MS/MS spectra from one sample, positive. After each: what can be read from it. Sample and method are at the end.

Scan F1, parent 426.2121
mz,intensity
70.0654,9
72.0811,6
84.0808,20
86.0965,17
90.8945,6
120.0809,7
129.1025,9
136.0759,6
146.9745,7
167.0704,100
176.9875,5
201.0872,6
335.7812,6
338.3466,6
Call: C21H32NO8+; most likely C21H28O8 as [M+NH4]+. No structure assigned. tR 2.2 min.
Assigned peaks: 167.0704 C9H11O3+

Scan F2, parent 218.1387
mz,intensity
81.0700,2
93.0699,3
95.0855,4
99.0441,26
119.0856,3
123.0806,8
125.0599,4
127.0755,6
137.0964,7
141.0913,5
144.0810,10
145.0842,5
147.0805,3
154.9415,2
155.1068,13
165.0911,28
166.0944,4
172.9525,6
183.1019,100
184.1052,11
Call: C10H20NO4+; most likely C10H16O4 as [M+NH4]+. No structure assigned. tR 1.9 min.
Assigned peaks: 183.1019 C10H15O3+ (H2O + NH3 lost); 165.0911 C10H13O2+ (2 H2O + NH3 lost); 155.1068 C9H15O2+ (CH5NO2 lost); 141.0913 C8H13O2+ (C2H7NO2 lost); 137.0964 C9H13O+ (CH7NO3 lost); 127.0755 C7H11O2+ (C3H9NO2 lost); 123.0806 C8H11O+ (C2H9NO3 lost); 99.0441 C5H7O2+ (C5H13NO2 lost)
Ranked candidates for C10H16O4 [M+NH4]+: 0.18 6,9-dioxo-decanoic acid, CC(=O)CCC(=O)CCCCC(=O)O; 0.82 not listed

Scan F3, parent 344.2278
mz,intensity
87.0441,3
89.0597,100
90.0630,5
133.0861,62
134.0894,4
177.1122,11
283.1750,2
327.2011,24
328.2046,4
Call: heptaethylene glycol, OCCOCCOCCOCCOCCOCCOCCO; C14H30O8, [M+NH4]+. No standard was run. tR 2.2 min.
Assigned peaks: 327.2011 C14H31O8+ (NH3 lost); 177.1122 C8H17O4+ from *CCOCCOCCOCCO; 133.0861 C6H13O3+ from *CCOCCOCCO; 89.0597 C4H9O2+ from *CCOCCO
Ranked candidates for C14H30O8 [M+NH4]+: 0.96 heptaethylene glycol, OCCOCCOCCOCCOCCOCCOCCO; 0.04 not listed

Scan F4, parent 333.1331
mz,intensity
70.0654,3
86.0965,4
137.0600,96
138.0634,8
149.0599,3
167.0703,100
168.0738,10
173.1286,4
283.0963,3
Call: The ion is C18H21O6+. tR 2.1 min.
Assigned peaks: 167.0703 C9H11O3+ (C9H10O3 lost); 137.0600 C8H9O2+ (C10H12O4 lost)

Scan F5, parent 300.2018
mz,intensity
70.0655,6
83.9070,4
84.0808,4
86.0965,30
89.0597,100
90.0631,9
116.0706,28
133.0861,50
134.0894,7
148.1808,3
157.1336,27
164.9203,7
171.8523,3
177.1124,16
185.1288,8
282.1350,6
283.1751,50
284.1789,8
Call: The ion is C12H30NO7+. tR 2.0 min.
Assigned peaks: 283.1751 C12H27O7+ (NH3 lost); 133.0861 C6H13O3+ (C6H17NO4 lost); 89.0597 C4H9O2+

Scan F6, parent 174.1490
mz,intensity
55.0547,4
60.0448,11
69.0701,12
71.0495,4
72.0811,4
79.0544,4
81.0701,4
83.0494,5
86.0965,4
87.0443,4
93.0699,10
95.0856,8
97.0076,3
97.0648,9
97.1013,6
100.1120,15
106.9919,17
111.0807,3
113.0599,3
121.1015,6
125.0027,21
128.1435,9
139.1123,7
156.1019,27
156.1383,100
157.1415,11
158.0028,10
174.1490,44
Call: C9H20NO2+; most likely C9H19NO2 as [M+H]+. No structure assigned. tR 2.0 min.
Assigned peaks: 174.1490 C9H20NO2+ (precursor); 156.1383 C9H18NO+ (H2O lost); 139.1123 C9H15O+ (H2O + NH3 lost); 128.1435 C8H18N+ (CH2O2 lost); 121.1015 C9H13+ (2 H2O + NH3 lost); 100.1120 C6H14N+ (C3H6O2 lost); 97.1013 C7H13+ (C2H7NO2 lost); 97.0648 C6H9O+ (C3H11NO lost); 95.0856 C7H11+ (C2H9NO2 lost); 93.0699 C7H9+ (C2H11NO2 lost); 86.0965 C5H12N+ (C4H8O2 lost); 83.0494 C5H7O+ (C4H13NO lost); 81.0701 C6H9+ (C3H11NO2 lost); 72.0811 C4H10N+ (C5H10O2 lost); 69.0701 C5H9+ (C4H11NO2 lost); 60.0448 C2H6NO+ (C7H14O lost); 55.0547 C4H7+ (C5H13NO2 lost)
Ranked candidates for C9H19NO2 [M+H]+: 0.18 9-aminononanoic acid, NCCCCCCCCC(=O)O; 0.82 not listed

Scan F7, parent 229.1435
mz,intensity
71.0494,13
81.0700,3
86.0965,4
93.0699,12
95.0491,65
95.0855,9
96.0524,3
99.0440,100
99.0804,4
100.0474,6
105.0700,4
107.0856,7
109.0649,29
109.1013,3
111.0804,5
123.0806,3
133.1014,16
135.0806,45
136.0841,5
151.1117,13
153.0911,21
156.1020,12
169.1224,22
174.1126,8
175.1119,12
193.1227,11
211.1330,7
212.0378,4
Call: C12H21O4+; most likely C12H20O4 as [M+H]+. No structure assigned. tR 2.2 min.
Assigned peaks: 211.1330 C12H19O3+ (H2O lost); 193.1227 C12H17O2+ (2 H2O lost); 175.1119 C12H15O+ (3 H2O lost); 169.1224 C10H17O2+ (C2H4O2 lost); 153.0911 C9H13O2+ (C3H8O2 lost); 151.1117 C10H15O+ (C2H6O3 lost); 135.0806 C9H11O+ (C3H10O3 lost); 133.1014 C10H13+ (C2H8O4 lost); 111.0804 C7H11O+ (C5H10O3 lost); 109.0649 C7H9O+ (C5H12O3 lost); 107.0856 C8H11+ (C4H10O4 lost); 99.0440 C5H7O2+ (C7H14O2 lost); 95.0855 C7H11+ (C5H10O4 lost); 95.0491 C6H7O+ (C6H14O3 lost); 93.0699 C7H9+ (C5H12O4 lost); 71.0494 C4H7O+ (C8H14O3 lost)

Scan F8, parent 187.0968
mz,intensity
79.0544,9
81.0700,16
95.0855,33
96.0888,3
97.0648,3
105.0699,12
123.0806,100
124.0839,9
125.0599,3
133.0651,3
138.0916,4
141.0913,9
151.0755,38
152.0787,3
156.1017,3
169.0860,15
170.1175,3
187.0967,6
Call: The ion is C9H15O4+. tR 2.2 min.
Assigned peaks: 187.0967 C9H15O4+ (precursor); 169.0860 C9H13O3+ (H2O lost); 151.0755 C9H11O2+ (2 H2O lost); 141.0913 C8H13O2+ (CH2O2 lost); 123.0806 C8H11O+ (CH2O2 + H2O lost); 105.0699 C8H9+ (CH6O4 lost); 95.0855 C7H11+ (C2H4O4 lost); 81.0700 C6H9+ (C3H6O4 lost); 79.0544 C6H7+ (C3H8O4 lost)

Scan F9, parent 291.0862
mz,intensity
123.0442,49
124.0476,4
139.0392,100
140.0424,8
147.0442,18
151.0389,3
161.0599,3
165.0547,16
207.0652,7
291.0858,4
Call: Neutral formula C15H14O6 ([M+H]+); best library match epicatechin, SMILES Oc1cc(O)c2c(c1)OC(c1ccc(O)c(O)c1)C(O)C2. Could also be 3`,4,4`,5,7-Pentahydroxyflavan (Oc1cc(O)c2c(c1)OC(c1ccc(O)c(O)c1)CC2O). tR 2.0 min.
Assigned peaks: 291.0858 C15H15O6+ (precursor); 207.0652 C11H11O4+ (C4H4O2 lost); 165.0547 C9H9O3+ (C6H6O3 lost); 161.0599 C10H9O2+ (C5H6O4 lost); 151.0389 C8H7O3+ (C7H8O3 lost); 147.0442 C9H7O2+ (C6H8O4 lost); 139.0392 C7H7O3+ (C8H8O3 lost); 123.0442 C7H7O2+ (C8H8O4 lost)

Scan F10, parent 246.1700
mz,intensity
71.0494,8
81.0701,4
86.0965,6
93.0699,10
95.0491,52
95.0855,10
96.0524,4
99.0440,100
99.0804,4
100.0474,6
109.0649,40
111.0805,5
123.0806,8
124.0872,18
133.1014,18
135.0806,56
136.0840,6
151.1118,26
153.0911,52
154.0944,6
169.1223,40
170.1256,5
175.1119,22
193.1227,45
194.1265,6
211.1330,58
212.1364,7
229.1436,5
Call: The ion is C12H24NO4+. tR 2.2 min.
Assigned peaks: 229.1436 C12H21O4+ (NH3 lost); 211.1330 C12H19O3+ (H2O + NH3 lost); 193.1227 C12H17O2+ (2 H2O + NH3 lost); 175.1119 C12H15O+ (H9NO3 lost); 169.1223 C10H17O2+ (C2H7NO2 lost); 153.0911 C9H13O2+ (C3H11NO2 lost); 151.1118 C10H15O+ (C2H9NO3 lost); 135.0806 C9H11O+ (C3H13NO3 lost); 133.1014 C10H13+ (C2H11NO4 lost); 123.0806 C8H11O+ (C4H13NO3 lost); 111.0805 C7H11O+ (C5H13NO3 lost); 109.0649 C7H9O+ (C5H15NO3 lost); 99.0440 C5H7O2+ (C7H17NO2 lost); 95.0855 C7H11+ (C5H13NO4 lost); 95.0491 C6H7O+ (C6H17NO3 lost); 93.0699 C7H9+ (C5H15NO4 lost); 71.0494 C4H7O+ (C8H17NO3 lost)

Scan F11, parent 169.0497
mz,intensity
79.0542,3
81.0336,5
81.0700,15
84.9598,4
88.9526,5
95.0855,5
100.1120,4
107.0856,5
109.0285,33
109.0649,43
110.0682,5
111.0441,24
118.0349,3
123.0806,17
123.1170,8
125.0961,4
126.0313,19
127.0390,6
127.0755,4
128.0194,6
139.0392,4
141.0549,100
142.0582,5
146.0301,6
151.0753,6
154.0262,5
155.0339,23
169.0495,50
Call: C8H9O4+; most likely C8H8O4 as [M+H]+. No structure assigned. tR 2.0 min.
Assigned peaks: 169.0495 C8H9O4+ (precursor); 155.0339 C7H7O4+ (CH2 lost); 141.0549 C7H9O3+ (CO lost); 127.0390 C6H7O3+ (C2H2O lost); 126.0313 C6H6O3+•; 111.0441 C6H7O2+ (C2H2O2 lost); 109.0285 C6H5O2+ (C2H4O2 lost); 81.0700 C6H9+ (C2O4 lost); 81.0336 C5H5O+ (C3H4O3 lost)
Ranked candidates for C8H8O4 [M+H]+: 0.25 2,6-Dimethoxyquinone, COC1=CC(=O)C=C(OC)C1=O; 0.19 2,5-Dimethoxy-1,4-benzoquinone, COC1=CC(=O)C(OC)=CC1=O; 0.07 2,3-Dimethoxy-1,4-benzoquinone, COC1=C(OC)C(=O)C=CC1=O; 0.04 4,5-dimethoxycyclohexa-3,5-diene-1,2-dione, COC1=CC(=O)C(=O)C=C1OC; 0.03 3,5-dimethoxycyclohexa-3,5-diene-1,2-dione, COC1=CC(=O)C(=O)C(OC)=C1; 0.42 not listed

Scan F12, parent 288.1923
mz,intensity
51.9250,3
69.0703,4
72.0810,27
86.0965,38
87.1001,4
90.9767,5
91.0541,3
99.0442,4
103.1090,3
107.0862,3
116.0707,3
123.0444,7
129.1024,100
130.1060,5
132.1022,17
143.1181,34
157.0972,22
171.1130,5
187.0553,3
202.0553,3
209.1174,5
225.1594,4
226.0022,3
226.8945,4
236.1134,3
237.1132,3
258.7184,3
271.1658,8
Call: C13H26N3O4+; most likely C13H25N3O4 as [M+H]+. No structure assigned. tR 2.0 min.
Assigned peaks: 271.1658 C13H23N2O4+ (NH3 lost); 209.1174 C12H17O3+ (CH9N3O lost); 171.1130 C8H15N2O2+ (C5H11NO2 lost); 157.0972 C7H13N2O2+ (C6H13NO2 lost); 143.1181 C7H15N2O+ (C6H11NO3 lost); 132.1022 C6H14NO2+ (C7H12N2O2 lost); 129.1024 C6H13N2O+ (C7H13NO3 lost); 123.0444 C7H7O2+ (C6H19N3O2 lost); 86.0965 C5H12N+; 72.0810 C4H10N+
Ranked candidates for C13H25N3O4 [M+H]+: 0.32 Gly-Val-Leu, CC(C)CC(NC(=O)C(NC(=O)CN)C(C)C)C(=O)O; 0.07 Gly-Val-Ile, CCC(C)C(NC(=O)C(NC(=O)CN)C(C)C)C(=O)O; 0.61 not listed

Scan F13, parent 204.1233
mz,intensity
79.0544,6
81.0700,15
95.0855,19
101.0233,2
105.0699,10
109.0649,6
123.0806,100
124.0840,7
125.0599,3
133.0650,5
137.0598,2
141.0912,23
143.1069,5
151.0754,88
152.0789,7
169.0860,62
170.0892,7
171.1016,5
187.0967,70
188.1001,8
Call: C9H18NO4+; most likely C9H14O4 as [M+NH4]+. No structure assigned. tR 2.2 min.
Assigned peaks: 187.0967 C9H15O4+ (NH3 lost); 169.0860 C9H13O3+ (H2O + NH3 lost); 151.0754 C9H11O2+ (2 H2O + NH3 lost); 143.1069 C8H15O2+ (CH3NO2 lost); 141.0912 C8H13O2+ (CH5NO2 lost); 133.0650 C9H9O+ (H9NO3 lost); 123.0806 C8H11O+ (CH7NO3 lost); 109.0649 C7H9O+ (C2H9NO3 lost); 105.0699 C8H9+ (CH9NO4 lost); 95.0855 C7H11+ (C2H7NO4 lost); 81.0700 C6H9+ (C3H9NO4 lost); 79.0544 C6H7+ (C3H11NO4 lost)

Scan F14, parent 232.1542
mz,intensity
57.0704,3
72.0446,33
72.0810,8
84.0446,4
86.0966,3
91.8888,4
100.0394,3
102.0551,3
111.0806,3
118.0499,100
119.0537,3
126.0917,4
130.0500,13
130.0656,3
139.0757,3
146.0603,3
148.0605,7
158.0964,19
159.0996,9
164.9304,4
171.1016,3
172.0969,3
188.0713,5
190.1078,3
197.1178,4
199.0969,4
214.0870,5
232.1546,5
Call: Best ion formula, uncertain: C11H22NO4+. tR 2.1 min.
Assigned peaks: 232.1546 C11H22NO4+ (precursor); 197.1178 C11H17O3+ (H2O + NH3 lost); 148.0605 C5H10NO4+ (C6H12 lost); 130.0500 C5H8NO3+ (C6H14O lost); 118.0499 C4H8NO3+ (C7H14O lost); 84.0446 C4H6NO+ (C7H16O3 lost); 72.0810 C4H10N+ (C7H12O4 lost); 72.0446 C3H6NO+ (C8H16O3 lost)

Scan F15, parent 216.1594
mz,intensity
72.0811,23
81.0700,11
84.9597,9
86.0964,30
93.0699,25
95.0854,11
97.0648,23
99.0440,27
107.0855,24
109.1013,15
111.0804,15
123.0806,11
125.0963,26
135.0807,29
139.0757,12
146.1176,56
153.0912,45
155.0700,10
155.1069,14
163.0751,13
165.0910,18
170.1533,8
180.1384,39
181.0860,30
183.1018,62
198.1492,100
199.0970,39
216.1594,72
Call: C11H22NO3+; most likely C11H21NO3 as [M+H]+. No structure assigned. tR 2.1 min.
Assigned peaks: 216.1594 C11H22NO3+ (precursor); 198.1492 C11H20NO2+ (H2O lost); 180.1384 C11H18NO+ (2 H2O lost); 170.1533 C10H20NO+ (CH2O2 lost); 155.1069 C9H15O2+ (C2H7NO lost); 153.0912 C9H13O2+ (C2H9NO lost); 146.1176 C7H16NO2+ (C4H6O lost); 139.0757 C8H11O2+ (C3H11NO lost); 135.0807 C9H11O+ (C2H11NO2 lost); 125.0963 C8H13O+ (C3H9NO2 lost); 123.0806 C8H11O+ (C3H11NO2 lost); 111.0804 C7H11O+ (C4H11NO2 lost); 109.1013 C8H13+ (C3H9NO3 lost); 107.0855 C8H11+ (C3H11NO3 lost); 99.0440 C5H7O2+ (C6H15NO lost); 97.0648 C6H9O+ (C5H13NO2 lost); 95.0854 C7H11+ (C4H11NO3 lost); 93.0699 C7H9+ (C4H13NO3 lost); 86.0964 C5H12N+ (C6H10O3 lost); 81.0700 C6H9+ (C5H13NO3 lost); 72.0811 C4H10N+ (C7H12O3 lost)

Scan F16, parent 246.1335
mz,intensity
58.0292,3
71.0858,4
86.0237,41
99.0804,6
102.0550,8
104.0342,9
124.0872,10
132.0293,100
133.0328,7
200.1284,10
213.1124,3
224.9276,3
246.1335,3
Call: C11H20NO5+; most likely C11H19NO5 as [M+H]+. No structure assigned. tR 1.9 min.
Assigned peaks: 246.1335 C11H20NO5+ (precursor); 200.1284 C10H18NO3+ (CH2O2 lost); 132.0293 C4H6NO4+ (C7H14O lost); 104.0342 C3H6NO3+ (C8H14O2 lost); 102.0550 C4H8NO2+ (C7H12O3 lost); 99.0804 C6H11O+ (C5H9NO4 lost); 86.0237 C3H4NO2+ (C8H16O3 lost); 71.0858 C5H11+ (C6H9NO5 lost)
Ranked candidates for C11H19NO5 [M+H]+: 0.20 CCCCCC(=O)CC(NCC(=O)O)C(=O)O (in silico); 0.80 not listed

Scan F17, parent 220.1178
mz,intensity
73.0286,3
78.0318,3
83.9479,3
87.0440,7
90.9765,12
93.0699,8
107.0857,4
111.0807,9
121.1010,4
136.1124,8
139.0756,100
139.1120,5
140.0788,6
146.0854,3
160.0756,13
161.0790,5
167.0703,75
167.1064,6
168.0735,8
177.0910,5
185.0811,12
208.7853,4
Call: C9H18NO5+; most likely C9H14O5 as [M+NH4]+. No structure assigned. tR 2.0 min.
Assigned peaks: 185.0811 C9H13O4+ (H2O + NH3 lost); 167.0703 C9H11O3+ (2 H2O + NH3 lost); 139.0756 C8H11O2+ (CH7NO3 lost); 111.0807 C7H11O+ (C2H7NO4 lost); 93.0699 C7H9+ (C2H9NO5 lost); 87.0440 C4H7O2+ (C5H11NO3 lost)
Ranked candidates for C9H14O5 [M+NH4]+: 0.11 4-oxononanedioic acid, O=C(O)CCCCC(=O)CCC(=O)O; 0.05 5-oxononanedioic acid, O=C(O)CCCC(=O)CCCC(=O)O; 0.84 not listed

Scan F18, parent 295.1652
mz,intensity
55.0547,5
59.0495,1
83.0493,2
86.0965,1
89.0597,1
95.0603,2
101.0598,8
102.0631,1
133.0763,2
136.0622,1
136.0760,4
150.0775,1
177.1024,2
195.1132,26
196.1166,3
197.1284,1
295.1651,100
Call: The ion is C15H23N2O4+. tR 2.1 min.
Assigned peaks: 295.1651 C15H23N2O4+ (precursor); 195.1132 C10H15N2O2+ (C5H8O2 lost); 177.1024 C10H13N2O+ (C5H10O3 lost); 136.0760 C8H10NO+ (C7H13NO3 lost); 133.0763 C8H9N2+ (C7H14O4 lost); 101.0598 C5H9O2+ (C10H14N2O2 lost); 95.0603 C5H7N2+; 83.0493 C5H7O+; 55.0547 C4H7+

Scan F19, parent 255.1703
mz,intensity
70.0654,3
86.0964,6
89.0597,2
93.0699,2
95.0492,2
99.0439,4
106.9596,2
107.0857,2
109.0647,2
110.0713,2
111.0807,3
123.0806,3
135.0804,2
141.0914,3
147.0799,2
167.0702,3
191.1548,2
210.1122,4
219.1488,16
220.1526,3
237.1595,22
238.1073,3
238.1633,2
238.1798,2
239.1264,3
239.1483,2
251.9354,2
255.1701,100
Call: Best ion formula, uncertain: C13H23N2O3+. tR 2.2 min.
Assigned peaks: 255.1701 C13H23N2O3+ (precursor); 237.1595 C13H21N2O2+ (H2O lost); 219.1488 C13H19N2O+ (2 H2O lost); 210.1122 C11H16NO3+ (C2H7N lost); 191.1548 C12H19N2+ (CH2O2 + H2O lost); 167.0702 C9H11O3+ (C4H12N2 lost); 147.0799 C10H11O+ (C3H12N2O2 lost); 141.0914 C8H13O2+ (C5H10N2O lost); 135.0804 C9H11O+ (C4H12N2O2 lost); 123.0806 C8H11O+ (C5H12N2O2 lost); 111.0807 C7H11O+ (C6H12N2O2 lost); 109.0647 C7H9O+ (C6H14N2O2 lost); 107.0857 C8H11+ (C5H12N2O3 lost); 99.0439 C5H7O2+ (C8H16N2O lost); 95.0492 C6H7O+ (C7H16N2O2 lost); 93.0699 C7H9+ (C6H14N2O3 lost); 86.0964 C5H12N+ (C8H11NO3 lost); 70.0654 C4H8N+ (C9H15NO3 lost)

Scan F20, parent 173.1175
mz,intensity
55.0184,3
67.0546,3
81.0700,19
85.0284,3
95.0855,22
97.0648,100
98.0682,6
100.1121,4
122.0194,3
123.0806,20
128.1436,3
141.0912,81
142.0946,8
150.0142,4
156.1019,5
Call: C9H17O3+; most likely C9H16O3 as [M+H]+. No structure assigned. tR 2.2 min.
Assigned peaks: 141.0912 C8H13O2+ (CH4O lost); 123.0806 C8H11O+ (CH6O2 lost); 97.0648 C6H9O+ (C3H8O2 lost); 95.0855 C7H11+ (C2H6O3 lost); 81.0700 C6H9+ (C3H8O3 lost)
Ranked candidates for C9H16O3 [M+H]+: 0.11 methyl 3-(oxan-3-yl)propanoate, COC(=O)CCC1CCCOC1; 0.89 not listed

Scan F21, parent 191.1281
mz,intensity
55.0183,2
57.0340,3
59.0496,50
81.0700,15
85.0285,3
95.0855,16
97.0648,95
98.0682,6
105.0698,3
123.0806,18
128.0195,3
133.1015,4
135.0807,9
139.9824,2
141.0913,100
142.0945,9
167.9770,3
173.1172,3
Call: C9H19O4+; most likely C9H18O4 as [M+H]+. No structure assigned. tR 2.2 min.
Assigned peaks: 141.0913 C8H13O2+ (CH6O2 lost); 123.0806 C8H11O+ (CH8O3 lost); 97.0648 C6H9O+ (C3H10O3 lost); 95.0855 C7H11+ (C2H8O4 lost); 81.0700 C6H9+ (C3H10O4 lost); 59.0496 C3H7O+ (C6H12O3 lost)
Ranked candidates for C9H18O4 [M+H]+: 0.04 2-(methoxymethyl)-4,6-dimethyloxane-3,5-diol, COCC1OC(C)C(O)C(C)C1O; 0.04 methyl (6S)-6,8-dihydroxyoctanoate, COC(=O)CCCCC(O)CCO; 0.04 2-(methoxymethyl)-5,6-dimethyloxane-3,4-diol, COCC1OC(C)C(C)C(O)C1O; 0.88 not listed

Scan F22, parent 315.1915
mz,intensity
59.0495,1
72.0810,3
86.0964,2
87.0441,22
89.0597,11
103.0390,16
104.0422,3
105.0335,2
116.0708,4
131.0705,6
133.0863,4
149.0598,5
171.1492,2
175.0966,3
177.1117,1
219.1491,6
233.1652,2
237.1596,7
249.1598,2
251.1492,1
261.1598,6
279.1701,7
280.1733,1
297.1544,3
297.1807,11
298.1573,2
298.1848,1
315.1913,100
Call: C15H27N2O5+; most likely C15H26N2O5 as [M+H]+. No structure assigned. tR 1.9 min.
Assigned peaks: 315.1913 C15H27N2O5+ (precursor); 297.1807 C15H25N2O4+ (H2O lost); 279.1701 C15H23N2O3+ (2 H2O lost); 261.1598 C15H21N2O2+ (3 H2O lost); 249.1598 C14H21N2O2+ (CH6O3 lost); 237.1596 C13H21N2O2+ (C2H6O3 lost); 233.1652 C14H21N2O+ (CH6O4 lost); 219.1491 C13H19N2O+ (C2H8O4 lost); 177.1117 C8H17O4+ (C7H10N2O lost); 175.0966 C8H15O4+ (C7H12N2O lost); 171.1492 C9H19N2O+ (C6H8O4 lost); 149.0598 C9H9O2+ (C6H18N2O3 lost); 133.0863 C6H13O3+ (C9H14N2O2 lost); 131.0705 C6H11O3+ (C9H16N2O2 lost); 116.0708 C5H10NO2+ (C10H17NO3 lost); 105.0335 C7H5O+; 103.0390 C4H7O3+; 89.0597 C4H9O2+; 87.0441 C4H7O2+; 86.0964 C5H12N+; 72.0810 C4H10N+; 59.0495 C3H7O+
